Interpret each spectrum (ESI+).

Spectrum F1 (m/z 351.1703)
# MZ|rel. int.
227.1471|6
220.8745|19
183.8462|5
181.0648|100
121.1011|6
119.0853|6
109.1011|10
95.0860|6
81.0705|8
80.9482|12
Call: Composition C21H23N2O3+; not identified further. Estimated probability 0.99. RT = 9.5 min.
Peak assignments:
  181.0648 = C13H9O+ (C8H14N2O2 lost)
  121.1011 = C9H13+
  119.0853 = C9H11+
  109.1011 = C8H13+
  95.0860 = C7H11+
  81.0705 = C6H9+

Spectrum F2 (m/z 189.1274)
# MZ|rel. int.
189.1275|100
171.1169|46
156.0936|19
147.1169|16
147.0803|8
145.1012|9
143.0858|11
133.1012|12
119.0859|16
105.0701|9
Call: Composition C13H17O+; not identified further. Estimated probability 1.00. RT = 9.4 min.
Peak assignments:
  189.1275 = C13H17O+ (precursor)
  171.1169 = C13H15+ (H2O lost)
  156.0936 = C12H12+•
  147.1169 = C11H15+ (C2H2O lost)
  147.0803 = C10H11O+ (C3H6 lost)
  145.1012 = C11H13+ (C2H4O lost)
  143.0858 = C11H11+ (C2H6O lost)
  133.1012 = C10H13+ (C3H4O lost)
  119.0859 = C9H11+ (C4H6O lost)
  105.0701 = C8H9+ (C5H8O lost)

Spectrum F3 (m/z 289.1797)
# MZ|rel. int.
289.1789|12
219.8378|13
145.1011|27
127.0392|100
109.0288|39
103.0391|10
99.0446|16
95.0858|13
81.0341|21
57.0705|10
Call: Composition C18H25O3+; not identified further. Estimated probability 0.99. RT = 9.4 min.
Peak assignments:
  289.1789 = C18H25O3+ (precursor)
  145.1011 = C11H13+ (C7H12O3 lost)
  127.0392 = C6H7O3+ (C12H18 lost)
  109.0288 = C6H5O2+ (C12H20O lost)
  103.0391 = C4H7O3+ (C14H18 lost)
  99.0446 = C5H7O2+ (C13H18O lost)
  95.0858 = C7H11+ (C11H14O3 lost)
  81.0341 = C5H5O+
  57.0705 = C4H9+

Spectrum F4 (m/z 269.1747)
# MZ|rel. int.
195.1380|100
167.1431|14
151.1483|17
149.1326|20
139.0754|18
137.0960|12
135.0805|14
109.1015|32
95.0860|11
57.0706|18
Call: Likely formula C15H24O4 ([M+H]+, ion C15H25O4+). Estimated probability 0.91. RT = 9.4 min.
Peak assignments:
  195.1380 = C12H19O2+ (C3H6O2 lost)
  167.1431 = C11H19O+ (C4H6O3 lost)
  151.1483 = C11H19+ (C4H6O4 lost)
  149.1326 = C11H17+ (C4H8O4 lost)
  139.0754 = C8H11O2+ (C7H14O2 lost)
  137.0960 = C9H13O+ (C6H12O3 lost)
  135.0805 = C9H11O+ (C6H14O3 lost)
  109.1015 = C8H13+ (C7H12O4 lost)
  95.0860 = C7H11+ (C8H14O4 lost)
  57.0706 = C4H9+

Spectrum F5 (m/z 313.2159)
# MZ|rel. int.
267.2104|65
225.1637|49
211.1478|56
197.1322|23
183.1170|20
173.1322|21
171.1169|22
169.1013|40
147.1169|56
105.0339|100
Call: Composition C21H29O2+; not identified further. Estimated probability 1.00. RT = 9.5 min.
Peak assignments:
  225.1637 = C17H21+ (C4H8O2 lost)
  197.1322 = C15H17+ (C6H12O2 lost)
  183.1170 = C14H15+ (C7H14O2 lost)
  173.1322 = C13H17+ (C8H12O2 lost)
  171.1169 = C13H15+ (C8H14O2 lost)
  169.1013 = C13H13+ (C8H16O2 lost)
  147.1169 = C11H15+ (C10H14O2 lost)
  105.0339 = C7H5O+

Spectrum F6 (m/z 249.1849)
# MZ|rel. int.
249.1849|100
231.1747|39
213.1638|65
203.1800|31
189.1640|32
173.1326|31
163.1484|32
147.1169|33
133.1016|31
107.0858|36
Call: Composition C16H25O2+; not identified further. Estimated probability 1.00. RT = 9.5 min.
Peak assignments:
  249.1849 = C16H25O2+ (precursor)
  231.1747 = C16H23O+ (H2O lost)
  213.1638 = C16H21+ (2 H2O lost)
  203.1800 = C15H23+ (CH2O2 lost)
  189.1640 = C14H21+ (C2H4O2 lost)
  173.1326 = C13H17+ (C3H8O2 lost)
  163.1484 = C12H19+ (C4H6O2 lost)
  147.1169 = C11H15+ (C5H10O2 lost)
  133.1016 = C10H13+ (C6H12O2 lost)
  107.0858 = C8H11+ (C8H14O2 lost)

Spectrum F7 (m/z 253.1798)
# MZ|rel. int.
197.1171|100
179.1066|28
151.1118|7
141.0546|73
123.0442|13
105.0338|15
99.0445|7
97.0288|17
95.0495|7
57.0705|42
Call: Likely formula C15H24O3 ([M+H]+, ion C15H25O3+). Estimated probability 0.95. RT = 9.5 min.
Peak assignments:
  197.1171 = C11H17O3+ (C4H8 lost)
  179.1066 = C11H15O2+ (C4H10O lost)
  151.1118 = C10H15O+ (C5H10O2 lost)
  141.0546 = C7H9O3+ (C8H16 lost)
  123.0442 = C7H7O2+ (C8H18O lost)
  105.0338 = C7H5O+ (C8H20O2 lost)
  99.0445 = C5H7O2+ (C10H18O lost)
  97.0288 = C5H5O2+ (C10H20O lost)
  95.0495 = C6H7O+ (C9H18O2 lost)
  57.0705 = C4H9+ (C11H16O3 lost)
Chance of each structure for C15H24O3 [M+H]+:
  5,7-ditert-butyl-8-oxabicyclo[3.2.1]octane-3,6-dione, CC(C)(C)C1C(=O)C2(C(C)(C)C)CC(=O)CC1O2 (0.09)
  CC(C)(C)CC(=O)C=CC=CC(=O)OC(C)(C)C (in silico) (0.04)
  not listed (0.87)

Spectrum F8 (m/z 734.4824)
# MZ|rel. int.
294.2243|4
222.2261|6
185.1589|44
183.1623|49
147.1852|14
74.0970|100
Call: Not annotated. RT = 9.5 min

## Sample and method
Source given for the study: environmental samples
Mass spectrometer: Q Exactive
Preparation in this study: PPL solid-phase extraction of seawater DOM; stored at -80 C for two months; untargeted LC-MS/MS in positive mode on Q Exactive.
This injection: method: LC-MS/MS positive mode, Q Exactive; material: seawater dissolved organic matter (PPL extract); setting: CTD cast seawater
Study: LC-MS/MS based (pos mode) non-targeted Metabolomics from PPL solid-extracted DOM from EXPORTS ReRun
